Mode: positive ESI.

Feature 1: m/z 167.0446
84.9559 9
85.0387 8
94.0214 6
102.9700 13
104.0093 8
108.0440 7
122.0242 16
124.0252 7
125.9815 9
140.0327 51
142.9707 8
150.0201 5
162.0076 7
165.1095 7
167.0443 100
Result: Likely formula C7H6N2O3 ([M+H]+, ion C7H7N2O3+). Eluted at 0.7 min.
Ranked candidates for C7H6N2O3 [M+H]+: 6-carbamoylpyridine-2-carboxylic acid, NC(=O)c1cccc(C(=O)O)n1: 29%; 6-carbamoylpyridine-3-carboxylic acid, NC(=O)c1ccc(C(=O)O)cn1: 7%; not listed: 64%
Peak formulas, by exact mass: 167.0443 precursor; 140.0327 C6H6NO3+ (HCN lost); 122.0242 C6H4NO2+ (CH3NO lost); 108.0440 C6H6NO+ (CHNO2 lost); 85.0387 C3H5N2O+ (C4H2O2 lost)

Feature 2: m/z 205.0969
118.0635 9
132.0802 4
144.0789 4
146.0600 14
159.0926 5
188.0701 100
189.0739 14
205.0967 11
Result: [M+H]+, C11H12N2O2, NC(Cc1c[nH]c2ccccc12)C(=O)O, Tryptophan [level 2] Could also be O=C(O)CNCc1c[nH]c2ccccc12. Eluted at 0.9 min.
Peak formulas, by exact mass: 205.0967 precursor; 188.0701 C11H10NO2+ (NH3 lost); 146.0600 C9H8NO+ (C2H5NO lost); 132.0802 C9H10N+ (C2H3NO2 lost)

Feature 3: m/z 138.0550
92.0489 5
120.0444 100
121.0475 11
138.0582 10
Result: Ion formula C7H8NO2+; adduct and structure open. Eluted at 1.8 min.
Peak formulas, by exact mass: 120.0444 C7H6NO+ (H2O lost); 92.0489 C6H6N+ (CH2O2 lost)

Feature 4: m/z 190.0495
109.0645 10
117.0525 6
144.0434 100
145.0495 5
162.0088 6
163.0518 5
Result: Likely formula C10H7NO3 ([M+H]+, ion C10H8NO3+). Eluted at 2.2 min.
Ranked candidates for C10H7NO3 [M+H]+: Kynurenic acid, O=C(O)c1cc(=O)c2ccccc2[nH]1: 11%; not listed: 89%
Peak formulas, by exact mass: 144.0434 C9H6NO+ (CH2O2 lost)

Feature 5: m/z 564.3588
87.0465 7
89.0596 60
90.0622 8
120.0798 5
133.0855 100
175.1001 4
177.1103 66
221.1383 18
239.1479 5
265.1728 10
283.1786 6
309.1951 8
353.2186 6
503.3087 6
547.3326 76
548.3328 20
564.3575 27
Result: Level 3: C24H50O13 | [M+NH4]+ | dodecaethylene glycol or isomer | OCCOCCOCCOCCOCCOCCOCCOCCOCCOCCOCCOCCO. Compound class: Organic oxygen compounds / Organooxygen compounds. Eluted at 2.6 min.
Peak formulas, by exact mass: 564.3575 precursor; 547.3326 C24H51O13+ (NH3 lost); 221.1383 C10H21O5+; 177.1103 C8H17O4+; 133.0855 C6H13O3+; 89.0596 C4H9O2+

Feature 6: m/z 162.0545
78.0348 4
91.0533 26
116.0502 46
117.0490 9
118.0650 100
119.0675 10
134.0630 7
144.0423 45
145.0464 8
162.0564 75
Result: [M+H]+, C9H7NO2, O=C(O)c1c[nH]c2ccccc12, Indole-3-carboxylic acid [level 2]. Eluted at 2.6 min.
Peak formulas, by exact mass: 118.0650 C8H8N+ (CO2 lost); 91.0533 C7H7+ (C2HNO2 lost)

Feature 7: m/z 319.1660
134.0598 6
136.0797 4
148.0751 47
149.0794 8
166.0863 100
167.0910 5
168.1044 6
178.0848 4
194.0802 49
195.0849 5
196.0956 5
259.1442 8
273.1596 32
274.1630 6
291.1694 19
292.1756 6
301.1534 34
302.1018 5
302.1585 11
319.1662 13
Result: Likely formula C17H22N2O4 ([M+H]+, ion C17H23N2O4+). Eluted at 2.8 min.
Peak formulas, by exact mass: 319.1662 precursor; 301.1534 C17H21N2O3+ (H2O lost); 291.1694 C16H23N2O3+ (CO lost); 273.1596 C16H21N2O2+ (CH2O2 lost); 259.1442 C15H19N2O2+ (C2H4O2 lost); 196.0956 C10H14NO3+ (C7H9NO lost); 194.0802 C10H12NO3+ (C7H11NO lost); 178.0848 C10H12NO2+ (C7H11NO2 lost); 166.0863 C9H12NO2+ (C8H11NO2 lost); 148.0751 C9H10NO+ (C8H13NO3 lost); 134.0598 C8H8NO+ (C9H15NO3 lost)

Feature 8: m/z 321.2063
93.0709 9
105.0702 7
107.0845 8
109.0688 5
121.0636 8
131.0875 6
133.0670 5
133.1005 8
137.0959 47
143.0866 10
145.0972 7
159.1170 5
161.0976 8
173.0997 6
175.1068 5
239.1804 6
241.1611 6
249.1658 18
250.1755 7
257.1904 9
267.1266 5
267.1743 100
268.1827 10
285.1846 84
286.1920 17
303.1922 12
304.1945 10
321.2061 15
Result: Likely formula C19H28O4 ([M+H]+, ion C19H29O4+). Class: Steroids and steroid derivatives. Eluted at 2.9 min.
Ranked candidates for C19H28O4 [M+H]+: CC12CC(O)C3C(C(O)C=C4CC(O)CCC43C)C1CCC2=O: 24%; CC12CCC(O)CC1=CC(O)C1C2CCC2(C)C(=O)CC(O)C12: 14%; CC12CCC(O)CC1=CC(O)C1C2CCC2(C)C(O)C(=O)CC12: 14%; CC12CC(O)C3C(CC=C4CC(O)CCC43C)C1CC(O)C2=O: 7%; CC12CC(O)CC1C1CC(O)C3=CC(=O)CCC3(C)C1C(O)C2: 4%; not listed: 37%
Peak formulas, by exact mass: 321.2061 precursor; 286.1920 C19H26O2+•; 285.1846 C19H25O2+ (2 H2O lost); 268.1827 C19H24O+•; 267.1743 C19H23O+ (3 H2O lost); 257.1904 C18H25O+ (CH2O2 + H2O lost); 159.1170 C12H15+ (C7H14O4 lost); 137.0959 C9H13O+ (C10H16O3 lost); 133.1005 C10H13+ (C9H16O4 lost); 121.0636 C8H9O+; 107.0845 C8H11+; 105.0702 C8H9+

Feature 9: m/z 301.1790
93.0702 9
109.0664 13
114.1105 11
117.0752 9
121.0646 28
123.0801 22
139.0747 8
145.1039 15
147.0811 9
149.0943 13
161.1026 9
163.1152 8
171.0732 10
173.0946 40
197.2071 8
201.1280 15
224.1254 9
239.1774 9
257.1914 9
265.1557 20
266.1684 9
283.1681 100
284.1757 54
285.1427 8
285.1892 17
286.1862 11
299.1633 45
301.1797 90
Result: Ion formula C19H25O3+; adduct and structure open. Eluted at 2.9 min.
Ranked candidates for C19H24O3 [M+H]+: CC12C=CC(=O)C=C1CCC1C2C(O)CC2(C)C(=O)CCC12: 10%; Testolactone, CC12CCC3C(CCC4=CC(=O)C=CC43C)C1CCC(=O)O2: 7%; 14-Hydroxyandrosta-1,4-diene-3,17-dione, CC12C=CC(=O)C=C1CCC1C2CCC2(C)C(=O)CCC12O: 6%; not listed: 77%
Peak formulas, by exact mass: 301.1797 precursor; 284.1757 C19H24O2+•; 283.1681 C19H23O2+ (H2O lost); 239.1774 C18H23+ (CH2O3 lost); 173.0946 C12H13O+ (C7H12O2 lost); 139.0747 C8H11O2+ (C11H14O lost); 123.0801 C8H11O+ (C11H14O2 lost); 121.0646 C8H9O+ (C11H16O2 lost); 93.0702 C7H9+

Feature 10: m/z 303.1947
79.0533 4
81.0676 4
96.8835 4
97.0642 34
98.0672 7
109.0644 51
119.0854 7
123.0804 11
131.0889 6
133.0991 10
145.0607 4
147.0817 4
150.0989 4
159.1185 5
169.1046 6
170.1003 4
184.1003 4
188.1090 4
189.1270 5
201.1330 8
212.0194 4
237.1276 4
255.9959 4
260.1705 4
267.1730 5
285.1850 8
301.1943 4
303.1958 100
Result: Ion formula C19H27O3+; adduct and structure open. Class: Steroids and steroid derivatives. Eluted at 3.0 min.
Ranked candidates for C19H26O3 [M+H]+: 16alpha-hydroxyandrost-4-ene-3,17-dione, CC12CCC3C(CCC4=CC(=O)CCC43C)C1CC(O)C2=O: 25%; CC12CCC3C(CCC4=CC(=O)CCC43C)C1CC(=O)OC2: 10%; CC12CCC(=O)C=C1CCC1C2CCC2(C)C(O)C(=O)CC12: 9%; not listed: 56%
Peak formulas, by exact mass: 285.1850 C19H25O2+ (H2O lost); 267.1730 C19H23O+ (2 H2O lost); 237.1276 C17H17O+ (C2H10O2 lost); 189.1270 C13H17O+ (C6H10O2 lost); 123.0804 C8H11O+ (C11H16O2 lost); 119.0854 C9H11+ (C10H16O3 lost); 109.0644 C7H9O+ (C12H18O2 lost); 97.0642 C6H9O+; 79.0533 C6H7+

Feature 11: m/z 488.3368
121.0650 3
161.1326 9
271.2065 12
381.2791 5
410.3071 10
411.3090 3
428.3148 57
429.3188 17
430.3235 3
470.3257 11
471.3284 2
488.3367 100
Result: Likely formula C29H45NO5 ([M+H]+, ion C29H46NO5+). Class: Steroids and steroid derivatives. Eluted at 3.2 min.
Peak formulas, by exact mass: 488.3367 precursor; 470.3257 C29H44NO4+ (H2O lost); 428.3148 C27H42NO3+ (C2H4O2 lost); 381.2791 C26H37O2+ (C3H9NO3 lost); 161.1326 C12H17+; 121.0650 C8H9O+

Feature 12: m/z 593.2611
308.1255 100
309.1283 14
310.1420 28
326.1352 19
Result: Ion formula C34H38N2NaO6+; adduct and structure open. Eluted at 3.8 min.
Peak formulas, by exact mass: 326.1352 C17H21NNaO4+

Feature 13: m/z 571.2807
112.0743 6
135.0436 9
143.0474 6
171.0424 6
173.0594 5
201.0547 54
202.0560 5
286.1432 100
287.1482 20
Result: Ion formula C34H39N2O6+; adduct and structure open. Eluted at 3.8 min.
Peak formulas, by exact mass: 286.1432 C17H20NO3+; 201.0547 C12H9O3+; 173.0594 C11H9O2+; 171.0424 C11H7O2+; 135.0436 C8H7O2+; 112.0743 C6H10NO+

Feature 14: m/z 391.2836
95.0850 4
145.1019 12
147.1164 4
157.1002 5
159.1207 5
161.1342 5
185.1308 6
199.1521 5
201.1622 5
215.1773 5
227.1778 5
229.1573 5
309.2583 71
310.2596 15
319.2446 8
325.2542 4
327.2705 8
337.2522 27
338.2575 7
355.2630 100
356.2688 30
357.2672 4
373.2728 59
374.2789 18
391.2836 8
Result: Putatively 12-Ketolithocholic acid (C24H38O4, [M+H]+): C12CC(=O)C3(C)C(C(C)CCC(=O)O)CCC3C1CCC1CC(O)CCC12C. Eluted at 3.9 min.
Peak formulas, by exact mass: 391.2836 precursor; 373.2728 C24H37O3+ (H2O lost); 355.2630 C24H35O2+ (2 H2O lost); 337.2522 C24H33O+ (3 H2O lost); 309.2583 C23H33+ (CH6O4 lost); 229.1573 C16H21O+ (C8H18O3 lost); 227.1778 C17H23+ (C7H16O4 lost); 215.1773 C16H23+ (C8H16O4 lost); 201.1622 C15H21+ (C9H18O4 lost)

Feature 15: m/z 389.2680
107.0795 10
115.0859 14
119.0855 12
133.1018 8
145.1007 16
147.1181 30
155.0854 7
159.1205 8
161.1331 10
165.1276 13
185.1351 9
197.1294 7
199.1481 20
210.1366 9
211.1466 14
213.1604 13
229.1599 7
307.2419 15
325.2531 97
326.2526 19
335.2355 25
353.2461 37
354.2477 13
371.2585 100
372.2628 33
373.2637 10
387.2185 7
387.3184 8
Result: Ion formula C24H37O4+; adduct and structure open. Class: Steroids and steroid derivatives. Eluted at 3.9 min.
Peak formulas, by exact mass: 371.2585 C24H35O3+ (H2O lost); 353.2461 C24H33O2+ (2 H2O lost); 335.2355 C24H31O+ (3 H2O lost); 325.2531 C23H33O+ (CH2O2 + H2O lost); 307.2419 C23H31+ (CH6O4 lost); 211.1466 C16H19+ (C8H18O4 lost); 199.1481 C15H19+ (C9H18O4 lost); 165.1276 C11H17O+; 155.0854 C12H11+; 145.1007 C11H13+; 119.0855 C9H11+

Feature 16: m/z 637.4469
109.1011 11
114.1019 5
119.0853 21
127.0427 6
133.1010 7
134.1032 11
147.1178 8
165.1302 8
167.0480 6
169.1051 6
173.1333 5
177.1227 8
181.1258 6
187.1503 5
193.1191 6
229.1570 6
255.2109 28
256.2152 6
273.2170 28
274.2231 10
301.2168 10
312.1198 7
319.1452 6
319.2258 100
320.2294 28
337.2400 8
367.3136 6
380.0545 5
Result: Ion formula C40H61O6+; adduct and structure open. Eluted at 4.1 min.
Peak formulas, by exact mass: 319.2258 C20H31O3+; 319.1452 C25H19+; 301.2168 C20H29O2+; 255.2109 C19H27+; 229.1570 C16H21O+; 167.0480 C12H7O+; 133.1010 C10H13+; 119.0853 C9H11+; 109.1011 C8H13+

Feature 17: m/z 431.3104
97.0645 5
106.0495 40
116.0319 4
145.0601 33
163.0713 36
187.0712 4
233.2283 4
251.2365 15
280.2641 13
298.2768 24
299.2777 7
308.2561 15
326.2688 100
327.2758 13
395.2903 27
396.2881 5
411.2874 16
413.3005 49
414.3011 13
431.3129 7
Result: Likely formula C22H42N2O6 ([M+H]+, ion C22H43N2O6+). Class: Carboxylic acids and derivatives. Eluted at 4.8 min.
Ranked candidates for C22H42N2O6 [M+H]+: N-3-hydroxy-13-methyl-hexadecanoyl glycyl-serine, CC(C)CCCCCCCCCCCC(O)CC(=O)NCC(=O)NC(CO)C(=O)O: 46%; CCCCCCCCCCCCCCC(O)CC(=O)NCC(=O)NC(CO)C(=O)O (in silico): 4%; not listed: 50%
Peak formulas, by exact mass: 431.3129 precursor; 413.3005 C22H41N2O5+ (H2O lost); 395.2903 C22H39N2O4+ (2 H2O lost); 326.2688 C19H36NO3+ (C3H7NO3 lost); 308.2561 C19H34NO2+ (C3H9NO4 lost); 280.2641 C18H34NO+ (C4H9NO5 lost); 251.2365 C17H31O+ (C5H12N2O5 lost); 187.0712 C7H11N2O4+; 163.0713 C5H11N2O4+; 145.0601 C5H9N2O3+; 106.0495 C3H8NO3+; 97.0645 C6H9O+

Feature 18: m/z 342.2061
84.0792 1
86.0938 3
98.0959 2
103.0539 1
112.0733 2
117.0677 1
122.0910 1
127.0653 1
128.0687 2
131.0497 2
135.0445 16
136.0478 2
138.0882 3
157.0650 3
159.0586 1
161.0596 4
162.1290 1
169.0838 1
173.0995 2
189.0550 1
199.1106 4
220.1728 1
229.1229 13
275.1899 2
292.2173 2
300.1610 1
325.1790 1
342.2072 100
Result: Ion formula C21H28NO3+; adduct and structure open. Class: Benzodioxoles. Eluted at 4.9 min.
Peak formulas, by exact mass: 342.2072 precursor; 325.1790 C21H25O3+ (NH3 lost); 229.1229 C15H17O2+ (C6H11NO lost); 199.1106 C14H15O+ (C7H13NO2 lost); 189.0550 C11H9O3+ (C10H19N lost); 161.0596 C10H9O2+ (C11H19NO lost); 157.0650 C11H9O+ (C10H19NO2 lost); 135.0445 C8H7O2+; 131.0497 C9H7O+; 103.0539 C8H7+; 98.0959 C6H12N+

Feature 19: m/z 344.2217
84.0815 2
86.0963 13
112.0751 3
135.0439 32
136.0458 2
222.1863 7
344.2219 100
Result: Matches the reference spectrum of Piperolein B. Formula C21H29NO3, ion [M+H]+, structure O=C(CCCCCCC=Cc1ccc2c(c1)OCO2)N1CCCCC1. Class: Benzodioxoles. Eluted at 5.1 min.
Peak formulas, by exact mass: 344.2219 precursor; 135.0439 C8H7O2+; 112.0751 C6H10NO+ (*C(=O)N1CCCCC1); 86.0963 C5H12N+ (*N1CCCCC1); 84.0815 C5H10N+ tetrahydropyridinium (piperidine type)

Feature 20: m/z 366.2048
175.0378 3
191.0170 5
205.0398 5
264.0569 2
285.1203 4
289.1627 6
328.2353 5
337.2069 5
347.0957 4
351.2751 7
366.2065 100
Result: No confident match or formula. Eluted at 5.1 min.

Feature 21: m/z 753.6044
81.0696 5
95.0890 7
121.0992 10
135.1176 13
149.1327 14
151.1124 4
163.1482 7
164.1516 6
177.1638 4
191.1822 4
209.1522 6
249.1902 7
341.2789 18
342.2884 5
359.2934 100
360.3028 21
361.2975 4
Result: Ion formula C48H81O6+; adduct and structure open. Eluted at 5.2 min.
Peak formulas, by exact mass: 360.3028 C24H40O2+•; 359.2934 C24H39O2+; 209.1522 C13H21O2+; 177.1638 C13H21+; 163.1482 C12H19+; 149.1327 C11H17+; 81.0696 C6H9+

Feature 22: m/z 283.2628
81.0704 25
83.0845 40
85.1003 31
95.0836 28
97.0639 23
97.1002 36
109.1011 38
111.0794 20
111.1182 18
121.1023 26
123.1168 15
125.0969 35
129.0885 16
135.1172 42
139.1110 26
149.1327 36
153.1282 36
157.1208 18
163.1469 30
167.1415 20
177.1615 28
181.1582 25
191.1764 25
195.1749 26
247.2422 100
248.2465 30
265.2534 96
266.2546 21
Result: Likely formula C18H34O2 ([M+H]+, ion C18H35O2+). Eluted at 5.4 min.
Peak formulas, by exact mass: 247.2422 C18H31+ (2 H2O lost); 195.1749 C13H23O+ (C5H12O lost); 181.1582 C12H21O+ (C6H14O lost); 167.1415 C11H19O+ (C7H16O lost); 157.1208 C9H17O2+ (C9H18 lost); 149.1327 C11H17+ (C7H18O2 lost); 139.1110 C9H15O+ (C9H20O lost); 135.1172 C10H15+ (C8H20O2 lost); 123.1168 C9H15+ (C9H20O2 lost); 111.0794 C7H11O+ (C11H24O lost); 109.1011 C8H13+ (C10H22O2 lost); 97.1002 C7H13+ (C11H22O2 lost); 97.0639 C6H9O+ (C12H26O lost); 85.1003 C6H13+ (C12H22O2 lost); 83.0845 C6H11+; 81.0704 C6H9+

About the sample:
Organism: Homo sapiens
Instrument: maXis
Clinical group: healthy
Material: feces
Method: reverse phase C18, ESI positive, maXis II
Extract: methanol-water (1:1)
Title: twin study
